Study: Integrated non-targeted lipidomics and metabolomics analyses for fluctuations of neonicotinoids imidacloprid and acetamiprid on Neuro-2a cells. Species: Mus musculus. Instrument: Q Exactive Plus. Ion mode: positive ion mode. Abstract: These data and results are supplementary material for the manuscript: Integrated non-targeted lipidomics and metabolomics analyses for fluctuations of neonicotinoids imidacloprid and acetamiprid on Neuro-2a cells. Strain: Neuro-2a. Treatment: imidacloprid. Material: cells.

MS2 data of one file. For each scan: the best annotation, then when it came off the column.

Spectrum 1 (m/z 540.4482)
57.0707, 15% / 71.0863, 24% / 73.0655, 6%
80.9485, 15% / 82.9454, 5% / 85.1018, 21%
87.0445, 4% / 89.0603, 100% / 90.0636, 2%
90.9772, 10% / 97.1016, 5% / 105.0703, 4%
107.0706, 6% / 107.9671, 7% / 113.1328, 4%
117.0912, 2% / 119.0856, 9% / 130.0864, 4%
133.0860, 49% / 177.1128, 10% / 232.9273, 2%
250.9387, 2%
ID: C28H62NO8+; most likely C28H58O8 as [M+NH4]+. No structure assigned. It comes off at 3.4 min.
Peak assignments: 119.0856 C9H11+; 113.1328 C8H17+; 107.0706 C4H11O3+; 105.0703 C8H9+; 97.1016 C7H13+; 87.0445 C4H7O2+; 85.1018 C6H13+; 73.0655 C4H9O+; 71.0863 C5H11+; 57.0707 C4H9+
Structure candidates for C28H58O8 [M+NH4]+, most likely first: CCCCCCCCCCCCCCOCCOCCOCCOCCOCCOCCOCCO, p=57%; none of these, p=43%

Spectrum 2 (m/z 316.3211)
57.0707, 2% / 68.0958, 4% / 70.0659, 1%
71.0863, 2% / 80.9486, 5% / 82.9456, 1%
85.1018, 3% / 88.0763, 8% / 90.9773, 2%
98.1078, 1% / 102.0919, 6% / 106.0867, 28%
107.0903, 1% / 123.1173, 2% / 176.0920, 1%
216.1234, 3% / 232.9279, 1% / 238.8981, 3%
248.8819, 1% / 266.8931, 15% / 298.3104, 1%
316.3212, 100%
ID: Composition C19H42NO2+; not identified further. It comes off at 2.2 min.
Peak assignments: 316.3212 C19H42NO2+ (precursor); 298.3104 C19H40NO+ (loss of H2O); 85.1018 C6H13+; 71.0863 C5H11+; 57.0707 C4H9+

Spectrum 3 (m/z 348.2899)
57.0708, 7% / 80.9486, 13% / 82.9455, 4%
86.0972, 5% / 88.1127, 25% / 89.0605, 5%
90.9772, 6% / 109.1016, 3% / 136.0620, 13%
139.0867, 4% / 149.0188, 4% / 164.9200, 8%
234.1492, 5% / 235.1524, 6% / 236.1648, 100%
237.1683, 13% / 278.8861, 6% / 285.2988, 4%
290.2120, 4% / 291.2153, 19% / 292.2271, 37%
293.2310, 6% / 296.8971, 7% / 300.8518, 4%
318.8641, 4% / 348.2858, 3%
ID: Composition C22H38NO2+; not identified further. Likely class: Benzene and substituted derivatives. It comes off at 2.2 min.
Peak assignments: 292.2271 C18H30NO2+ (loss of C4H8); 290.2120 C18H28NO2+ (loss of C4H10); 236.1648 C14H22NO2+ (loss of C8H16); 234.1492 C14H20NO2+ (loss of C8H18); 88.1127 C5H14N+; 86.0972 C5H12N+; 57.0708 C4H9+

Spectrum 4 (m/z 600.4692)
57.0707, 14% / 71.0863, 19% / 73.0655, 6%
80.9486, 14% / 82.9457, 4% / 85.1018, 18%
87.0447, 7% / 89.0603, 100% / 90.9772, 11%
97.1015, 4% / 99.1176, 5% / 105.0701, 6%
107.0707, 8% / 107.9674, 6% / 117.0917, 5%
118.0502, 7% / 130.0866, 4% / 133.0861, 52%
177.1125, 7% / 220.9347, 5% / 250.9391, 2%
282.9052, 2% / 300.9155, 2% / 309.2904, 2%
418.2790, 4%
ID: Tentative: Polidocanol (C30H62O10, [M+NH4]+), CCCCCCCCCCCCOCCOCCOCCOCCOCCOCCOCCOCCOCCO, or a close isomer. Branching and double-bond position are not determined by this spectrum. It comes off at 3.1 min.
Peak assignments: 177.1125 C8H17O4+; 133.0861 C6H13O3+; 117.0917 C6H13O2+; 107.0707 C4H11O3+; 99.1176 C7H15+; 97.1015 C7H13+; 89.0603 C4H9O2+; 87.0447 C4H7O2+; 85.1018 C6H13+; 73.0655 C4H9O+; 71.0863 C5H11+; 57.0707 C4H9+

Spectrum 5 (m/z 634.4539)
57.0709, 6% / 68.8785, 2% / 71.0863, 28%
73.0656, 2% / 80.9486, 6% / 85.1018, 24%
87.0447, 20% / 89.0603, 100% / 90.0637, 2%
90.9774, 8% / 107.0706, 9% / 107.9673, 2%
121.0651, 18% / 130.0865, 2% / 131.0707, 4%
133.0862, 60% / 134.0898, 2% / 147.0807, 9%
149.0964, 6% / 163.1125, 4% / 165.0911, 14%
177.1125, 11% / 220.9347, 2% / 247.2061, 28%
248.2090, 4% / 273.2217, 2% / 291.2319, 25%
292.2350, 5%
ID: Level 2: Nonoxynol-9 | C33H60O10 | [M+NH4]+ | CCCCCCCCCc1ccc(OCCOCCOCCOCCOCCOCCOCCOCCOCCO)cc1. It comes off at 2.5 min.
Peak assignments: 291.2319 C19H31O2+; 273.2217 C19H29O+; 247.2061 C17H27O+; 177.1125 C8H17O4+; 165.0911 C10H13O2+; 163.1125 C11H15O+; 149.0964 C10H13O+; 147.0807 C10H11O+; 133.0862 C6H13O3+; 131.0707 C6H11O3+; 121.0651 C8H9O+; 107.0706 C4H11O3+; 89.0603 C4H9O2+; 87.0447 C4H7O2+; 85.1018 C6H13+; 71.0863 C5H11+; 57.0709 C4H9+

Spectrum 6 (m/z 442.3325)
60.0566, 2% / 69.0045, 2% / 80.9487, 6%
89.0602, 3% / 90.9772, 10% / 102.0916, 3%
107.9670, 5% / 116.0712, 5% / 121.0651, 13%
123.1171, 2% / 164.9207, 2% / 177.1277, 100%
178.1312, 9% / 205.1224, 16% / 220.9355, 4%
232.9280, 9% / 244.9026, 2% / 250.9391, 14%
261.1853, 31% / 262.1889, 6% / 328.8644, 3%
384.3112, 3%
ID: C28H44NO3+; most likely C28H40O3 as [M+NH4]+. No structure assigned. It comes off at 3.8 min.
Peak assignments: 261.1853 C17H25O2+ (loss of C11H19NO); 205.1224 C13H17O2+; 177.1277 C12H17O+; 121.0651 C8H9O+

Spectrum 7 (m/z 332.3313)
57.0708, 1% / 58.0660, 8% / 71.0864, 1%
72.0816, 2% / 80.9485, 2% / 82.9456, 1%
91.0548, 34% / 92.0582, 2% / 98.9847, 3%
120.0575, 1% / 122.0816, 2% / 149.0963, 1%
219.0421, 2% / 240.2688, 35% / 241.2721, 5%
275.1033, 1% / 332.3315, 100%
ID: [M]+ of C23H42N: Benzyl-dimethyl-tetradecylammonium, CCCCCCCCCCCCCC[N+](C)(C)Cc1ccccc1, or an isomer much like it. It comes off at 2.3 min.
Peak assignments: 332.3315 C23H42N+ (precursor); 240.2688 C16H34N+ (loss of C7H8); 91.0548 C7H7+; 72.0816 C4H10N+; 58.0660 C3H8N+
Structure candidates for C23H42N [M]+, most likely first: Benzyl-dimethyl-tetradecylammonium, CCCCCCCCCCCCCC[N+](C)(C)Cc1ccccc1, p=94%; none of these, p=6%

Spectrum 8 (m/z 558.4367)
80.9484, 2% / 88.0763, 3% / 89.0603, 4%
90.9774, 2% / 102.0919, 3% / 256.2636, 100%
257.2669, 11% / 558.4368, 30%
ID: Ion C31H60NO7+; neutral C31H59NO7, RDBE 3; structure open. It comes off at 5.9 min.
Peak assignments: 558.4368 C31H60NO7+ (precursor); 256.2636 C16H34NO+

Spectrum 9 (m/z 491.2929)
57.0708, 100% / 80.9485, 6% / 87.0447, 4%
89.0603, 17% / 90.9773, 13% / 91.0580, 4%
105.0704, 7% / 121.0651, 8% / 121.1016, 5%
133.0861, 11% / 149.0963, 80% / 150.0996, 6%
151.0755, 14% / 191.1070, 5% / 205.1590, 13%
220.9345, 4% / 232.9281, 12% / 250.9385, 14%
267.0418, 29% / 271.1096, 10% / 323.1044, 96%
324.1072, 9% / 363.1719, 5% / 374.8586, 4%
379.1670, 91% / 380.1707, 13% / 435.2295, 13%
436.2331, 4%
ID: C28H44O5P+; most likely C28H43O5P as [M+H]+. No structure assigned. It comes off at 3.3 min.
Peak assignments: 435.2295 C24H36O5P+ (loss of C4H8); 379.1670 C20H28O5P+ (loss of C8H16); 363.1719 C20H28O4P+ (loss of C8H16O); 323.1044 C16H20O5P+ (loss of C12H24); 271.1096 C13H20O4P+; 267.0418 C12H12O5P+; 205.1590 C14H21O+; 191.1070 C12H15O2+; 151.0755 C9H11O2+; 149.0963 C10H13O+; 121.1016 C9H13+; 121.0651 C8H9O+; 105.0704 C8H9+; 87.0447 C4H7O2+; 57.0708 C4H9+

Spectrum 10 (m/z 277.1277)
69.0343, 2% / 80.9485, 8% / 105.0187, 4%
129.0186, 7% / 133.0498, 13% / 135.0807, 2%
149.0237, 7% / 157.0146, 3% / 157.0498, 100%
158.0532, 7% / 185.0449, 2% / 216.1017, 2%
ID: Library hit: Triethyl citrate; C12H20O7; [M+H]+; O(CC)C(=O)CC(O)(CC(=O)OCC)C(=O)OCC. It comes off at 1.4 min.
Peak assignments: 157.0498 C7H9O4+ (loss of C5H12O3); 133.0498 C5H9O4+ (loss of C7H12O3); 129.0186 C5H5O4+ (loss of C7H16O3); 105.0187 C3H5O4+ (loss of C9H16O3)

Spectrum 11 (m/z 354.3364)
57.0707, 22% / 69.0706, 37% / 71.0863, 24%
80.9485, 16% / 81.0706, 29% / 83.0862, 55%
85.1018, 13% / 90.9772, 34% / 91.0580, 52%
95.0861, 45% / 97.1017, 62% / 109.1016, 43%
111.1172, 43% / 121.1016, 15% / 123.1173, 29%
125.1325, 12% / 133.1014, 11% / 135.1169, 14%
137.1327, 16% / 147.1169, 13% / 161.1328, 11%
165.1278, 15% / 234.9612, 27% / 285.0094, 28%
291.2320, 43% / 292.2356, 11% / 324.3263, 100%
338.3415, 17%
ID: Composition C22H44NO2+; not identified further. It comes off at 4.6 min.
Peak assignments: 324.3263 C21H42NO+ (loss of CH2O); 165.1278 C11H17O+ (loss of C11H27NO); 161.1328 C12H17+ (loss of C10H27NO2); 147.1169 C11H15+; 137.1327 C10H17+; 135.1169 C10H15+; 133.1014 C10H13+; 125.1325 C9H17+; 121.1016 C9H13+; 111.1172 C8H15+; 109.1016 C8H13+; 97.1017 C7H13+; 95.0861 C7H11+; 85.1018 C6H13+; 83.0862 C6H11+; 81.0706 C6H9+; 71.0863 C5H11+; 69.0706 C5H9+; 57.0707 C4H9+

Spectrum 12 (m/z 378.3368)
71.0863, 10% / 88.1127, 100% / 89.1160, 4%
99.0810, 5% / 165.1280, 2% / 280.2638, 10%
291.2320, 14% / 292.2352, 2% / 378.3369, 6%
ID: Best ion formula, uncertain: C24H44NO2+. It comes off at 5.5 min.
Peak assignments: 378.3369 C24H44NO2+ (precursor); 291.2320 C19H31O2+ (loss of C5H13N); 280.2638 C18H34NO+ (loss of C6H10O); 99.0810 C6H11O+; 88.1127 C5H14N+; 71.0863 C5H11+

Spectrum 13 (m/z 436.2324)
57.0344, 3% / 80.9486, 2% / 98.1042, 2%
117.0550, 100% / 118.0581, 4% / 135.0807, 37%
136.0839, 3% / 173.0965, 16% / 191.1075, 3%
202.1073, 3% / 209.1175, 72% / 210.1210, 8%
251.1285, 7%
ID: C23H34NO7+; most likely C23H30O7 as [M+NH4]+. No structure assigned. It comes off at 1.3 min.
Peak assignments: 251.1285 C14H19O4+ (loss of C9H15NO3); 209.1175 C12H17O3+; 173.0965 C12H13O+; 135.0807 C9H11O+; 117.0550 C5H9O3+
Structure candidates for C23H30O7 [M+NH4]+, most likely first: CC(=O)OCC(O)COc1ccc(C(C)(C)c2ccc(OCC(O)CO)cc2)cc1 (in silico), p=20%; CC(=O)OC(CO)COc1ccc(C(C)(C)c2ccc(OCC(O)CO)cc2)cc1 (in silico), p=4%; none of these, p=76%

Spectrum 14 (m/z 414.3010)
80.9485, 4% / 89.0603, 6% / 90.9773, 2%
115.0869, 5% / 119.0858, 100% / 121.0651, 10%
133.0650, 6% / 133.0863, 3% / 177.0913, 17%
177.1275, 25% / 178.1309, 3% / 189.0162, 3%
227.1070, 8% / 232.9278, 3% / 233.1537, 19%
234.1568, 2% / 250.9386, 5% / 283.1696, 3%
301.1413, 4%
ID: Composition C26H40NO3+; not identified further. It comes off at 2.5 min.
Peak assignments: 233.1537 C15H21O2+ (loss of C11H19NO); 227.1070 C15H15O2+ (loss of C11H25NO); 177.1275 C12H17O+; 177.0913 C11H13O2+; 133.0650 C9H9O+; 121.0651 C8H9O+; 119.0858 C9H11+

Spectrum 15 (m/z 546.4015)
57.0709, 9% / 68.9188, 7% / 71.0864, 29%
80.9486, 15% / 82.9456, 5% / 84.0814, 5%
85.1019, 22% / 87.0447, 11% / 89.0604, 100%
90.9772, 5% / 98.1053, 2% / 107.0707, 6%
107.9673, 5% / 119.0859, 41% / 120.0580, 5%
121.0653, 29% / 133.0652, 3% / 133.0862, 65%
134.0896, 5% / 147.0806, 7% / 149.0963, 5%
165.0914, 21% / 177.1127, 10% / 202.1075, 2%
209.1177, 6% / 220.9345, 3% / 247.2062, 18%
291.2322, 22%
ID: C29H56NO8+; most likely C29H52O8 as [M+NH4]+. No structure assigned. Likely class: Phenol ethers. It comes off at 2.6 min.
Peak assignments: 291.2322 C19H31O2+; 247.2062 C17H27O+; 209.1177 C12H17O3+; 165.0914 C10H13O2+; 149.0963 C10H13O+; 147.0806 C10H11O+; 121.0653 C8H9O+; 119.0859 C9H11+; 107.0707 C4H11O3+; 87.0447 C4H7O2+; 85.1019 C6H13+; 71.0864 C5H11+; 57.0709 C4H9+
Structure candidates for C29H52O8 [M+NH4]+, most likely first: CCCCCCCCCc1ccc(OCCOCCOCCOCCOCCOCCOCCO)cc1, p=49%; CCCCCCC(C)(C)c1ccc(OCCOCCOCCOCCOCCOCCOCCO)cc1, p=6%; CCC(C)CCC(CC)c1ccc(OCCOCCOCCOCCOCCOCCOCCO)cc1, p=5%; CC(C)CCCCCCc1ccc(OCCOCCOCCOCCOCCOCCOCCO)cc1, p=3%; none of these, p=37%

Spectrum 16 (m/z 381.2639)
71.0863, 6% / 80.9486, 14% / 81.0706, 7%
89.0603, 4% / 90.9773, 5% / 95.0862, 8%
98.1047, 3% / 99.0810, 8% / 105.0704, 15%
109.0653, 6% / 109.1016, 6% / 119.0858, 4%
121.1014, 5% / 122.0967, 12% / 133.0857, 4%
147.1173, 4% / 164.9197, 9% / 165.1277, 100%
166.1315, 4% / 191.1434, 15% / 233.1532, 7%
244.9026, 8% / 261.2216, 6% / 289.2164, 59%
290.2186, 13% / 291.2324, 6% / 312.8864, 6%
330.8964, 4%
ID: Composition C22H37O5+; not identified further. It comes off at 3.7 min.
Peak assignments: 291.2324 C19H31O2+ (loss of C3H6O3); 289.2164 C19H29O2+ (loss of C3H8O3); 261.2216 C18H29O+ (loss of C4H8O4); 191.1434 C13H19O+ (loss of C9H18O4); 165.1277 C11H17O+; 121.1014 C9H13+; 119.0858 C9H11+; 109.1016 C8H13+; 109.0653 C7H9O+; 105.0704 C8H9+; 99.0810 C6H11O+; 95.0862 C7H11+; 81.0706 C6H9+; 71.0863 C5H11+

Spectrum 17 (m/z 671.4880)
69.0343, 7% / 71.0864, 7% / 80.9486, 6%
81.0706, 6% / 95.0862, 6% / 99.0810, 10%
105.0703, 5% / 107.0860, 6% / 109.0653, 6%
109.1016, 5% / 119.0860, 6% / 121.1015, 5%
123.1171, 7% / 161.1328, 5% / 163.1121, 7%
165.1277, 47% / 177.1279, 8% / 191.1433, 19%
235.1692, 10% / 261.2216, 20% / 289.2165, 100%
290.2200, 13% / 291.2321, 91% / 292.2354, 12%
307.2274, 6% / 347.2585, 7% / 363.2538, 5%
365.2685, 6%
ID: C41H67O7+; most likely C41H66O7 as [M+H]+. No structure assigned. It comes off at 6.4 min.
Peak assignments: 363.2538 C22H35O4+; 347.2585 C22H35O3+; 307.2274 C19H31O3+; 291.2321 C19H31O2+; 289.2165 C19H29O2+; 261.2216 C18H29O+; 235.1692 C15H23O2+; 191.1433 C13H19O+; 177.1279 C12H17O+; 165.1277 C11H17O+; 163.1121 C11H15O+; 161.1328 C12H17+; 121.1015 C9H13+; 119.0860 C9H11+; 109.1016 C8H13+; 109.0653 C7H9O+; 107.0860 C8H11+; 105.0703 C8H9+; 99.0810 C6H11O+; 95.0862 C7H11+; 81.0706 C6H9+; 71.0864 C5H11+; 69.0343 C4H5O+

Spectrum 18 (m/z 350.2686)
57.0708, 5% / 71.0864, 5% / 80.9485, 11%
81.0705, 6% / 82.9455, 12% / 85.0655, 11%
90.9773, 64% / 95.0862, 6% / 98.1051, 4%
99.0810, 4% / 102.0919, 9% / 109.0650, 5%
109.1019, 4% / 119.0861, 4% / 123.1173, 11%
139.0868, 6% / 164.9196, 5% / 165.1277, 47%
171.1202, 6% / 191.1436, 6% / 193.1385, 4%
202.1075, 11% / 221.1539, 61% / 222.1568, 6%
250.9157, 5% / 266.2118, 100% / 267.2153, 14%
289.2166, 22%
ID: Composition C21H36NO3+; not identified further. It comes off at 1.9 min.
Peak assignments: 289.2166 C19H29O2+ (loss of C2H7NO); 266.2118 C16H28NO2+ (loss of C5H8O); 221.1539 C14H21O2+ (loss of C7H15NO); 191.1436 C13H19O+ (loss of C8H17NO2); 165.1277 C11H17O+ (loss of C10H19NO2); 119.0861 C9H11+; 109.1019 C8H13+; 109.0650 C7H9O+; 102.0919 C5H12NO+; 99.0810 C6H11O+; 95.0862 C7H11+; 85.0655 C5H9O+; 81.0705 C6H9+; 71.0864 C5H11+; 57.0708 C4H9+

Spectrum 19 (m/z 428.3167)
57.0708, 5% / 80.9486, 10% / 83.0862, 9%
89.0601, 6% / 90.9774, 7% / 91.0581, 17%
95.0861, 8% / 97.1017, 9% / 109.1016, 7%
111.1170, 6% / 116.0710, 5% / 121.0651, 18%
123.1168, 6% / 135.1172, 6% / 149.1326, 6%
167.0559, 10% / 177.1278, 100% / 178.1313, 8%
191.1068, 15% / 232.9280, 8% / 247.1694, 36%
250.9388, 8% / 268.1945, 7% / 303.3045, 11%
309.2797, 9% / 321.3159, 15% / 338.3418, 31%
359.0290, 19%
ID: Composition C27H42NO3+; not identified further. It comes off at 3.3 min.
Peak assignments: 309.2797 C20H37O2+ (loss of C7H5NO); 303.3045 C22H39+ (loss of C5H3NO3); 247.1694 C16H23O2+ (loss of C11H19NO); 191.1068 C12H15O2+; 177.1278 C12H17O+; 149.1326 C11H17+; 135.1172 C10H15+; 121.0651 C8H9O+; 116.0710 C5H10NO2+; 111.1170 C8H15+; 109.1016 C8H13+; 97.1017 C7H13+; 95.0861 C7H11+; 83.0862 C6H11+; 57.0708 C4H9+

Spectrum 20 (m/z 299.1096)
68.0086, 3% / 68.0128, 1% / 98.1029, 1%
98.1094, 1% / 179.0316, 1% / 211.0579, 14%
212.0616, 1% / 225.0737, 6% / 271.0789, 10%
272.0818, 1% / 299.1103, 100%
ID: Triethyl citrate, CCOC(=O)CC(O)(CC(=O)OCC)C(=O)OCC; C12H20O7, [M+Na]+. No standard was run. It comes off at 1.3 min.
Peak assignments: 299.1103 C12H20NaO7+ (precursor); 271.0789 C10H16NaO7+ (loss of C2H4); 225.0737 C9H14NaO5+ (loss of C3H6O2); 211.0579 C8H12NaO5+ (loss of C4H8O2); 179.0316 C7H8NaO4+ (loss of C5H12O3)
Structure candidates for C12H20O7 [M+Na]+, most likely first: Triethyl citrate, CCOC(=O)CC(O)(CC(=O)OCC)C(=O)OCC, p=91%; none of these, p=9%
